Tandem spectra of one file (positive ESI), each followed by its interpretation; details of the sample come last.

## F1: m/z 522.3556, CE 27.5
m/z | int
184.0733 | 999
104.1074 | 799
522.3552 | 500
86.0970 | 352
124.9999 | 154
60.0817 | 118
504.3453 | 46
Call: Fragments are those of a lysophosphatidylcholine. Mass fits LPC 18:1, C26H52NO7P, as [M+H]+.
Annotated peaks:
522.3552 C26H53NO7P+ (precursor)
504.3453 C26H51NO6P+
184.0733 C5H15NO4P+
124.9999 C2H6O4P+
104.1074 C5H14NO+
86.0970 C5H12N+
60.0817 C3H10N+

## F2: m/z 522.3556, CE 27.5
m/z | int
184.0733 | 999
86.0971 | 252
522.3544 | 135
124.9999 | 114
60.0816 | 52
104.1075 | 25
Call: Lipid: LPC 18:1 (C26H52NO7P, [M+H]+). Double-bond position and branching are not determined.
Annotated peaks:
522.3544 C26H53NO7P+ (precursor)
184.0733 C5H15NO4P+
124.9999 C2H6O4P+
86.0971 C5H12N+
60.0816 C3H10N+

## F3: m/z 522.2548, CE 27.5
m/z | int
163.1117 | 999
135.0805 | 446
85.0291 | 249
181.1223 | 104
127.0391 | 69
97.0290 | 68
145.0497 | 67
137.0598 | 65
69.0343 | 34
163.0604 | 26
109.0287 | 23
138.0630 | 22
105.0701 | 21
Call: C23H40NO12+; most likely C23H36O12 as [M+NH4]+. No structure assigned. Likely class: Organooxygen compounds. Estimated probability 0.98.
Annotated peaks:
181.1223 C11H17O2+
163.1117 C11H15O+
145.0497 C6H9O4+
137.0598 C8H9O2+
135.0805 C9H11O+
127.0391 C6H7O3+
97.0290 C5H5O2+
85.0291 C4H5O2+

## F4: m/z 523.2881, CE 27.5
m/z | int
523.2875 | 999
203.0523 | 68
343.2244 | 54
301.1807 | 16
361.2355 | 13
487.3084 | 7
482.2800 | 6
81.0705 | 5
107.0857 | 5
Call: C26H44NaO9+; most likely C26H44O9 as [M+Na]+. No structure assigned. Estimated probability 0.98.
Annotated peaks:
523.2875 C26H44NaO9+ (precursor)
361.2355 C20H34NaO4+
343.2244 C20H32NaO3+
203.0523 C6H12NaO6+
107.0857 C8H11+
81.0705 C6H9+

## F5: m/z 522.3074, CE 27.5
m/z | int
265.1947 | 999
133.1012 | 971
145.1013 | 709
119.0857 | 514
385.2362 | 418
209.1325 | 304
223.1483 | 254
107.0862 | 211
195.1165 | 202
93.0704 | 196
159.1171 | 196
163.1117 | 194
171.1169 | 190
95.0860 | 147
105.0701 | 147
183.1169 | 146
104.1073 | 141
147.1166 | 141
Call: C28H44NO8+; most likely C28H40O8 as [M+NH4]+. No structure assigned. Estimated probability 0.99.
Annotated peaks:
265.1947 C20H25+
223.1483 C17H19+
209.1325 C16H17+
195.1165 C15H15+
183.1169 C14H15+
171.1169 C13H15+
163.1117 C11H15O+
159.1171 C12H15+
147.1166 C11H15+
145.1013 C11H13+
133.1012 C10H13+
119.0857 C9H11+
107.0862 C8H11+
105.0701 C8H9+
95.0860 C7H11+
93.0704 C7H9+

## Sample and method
Source given for the study: Taxus wallichiana var. chinensis
Instrument: Q Exactive
Data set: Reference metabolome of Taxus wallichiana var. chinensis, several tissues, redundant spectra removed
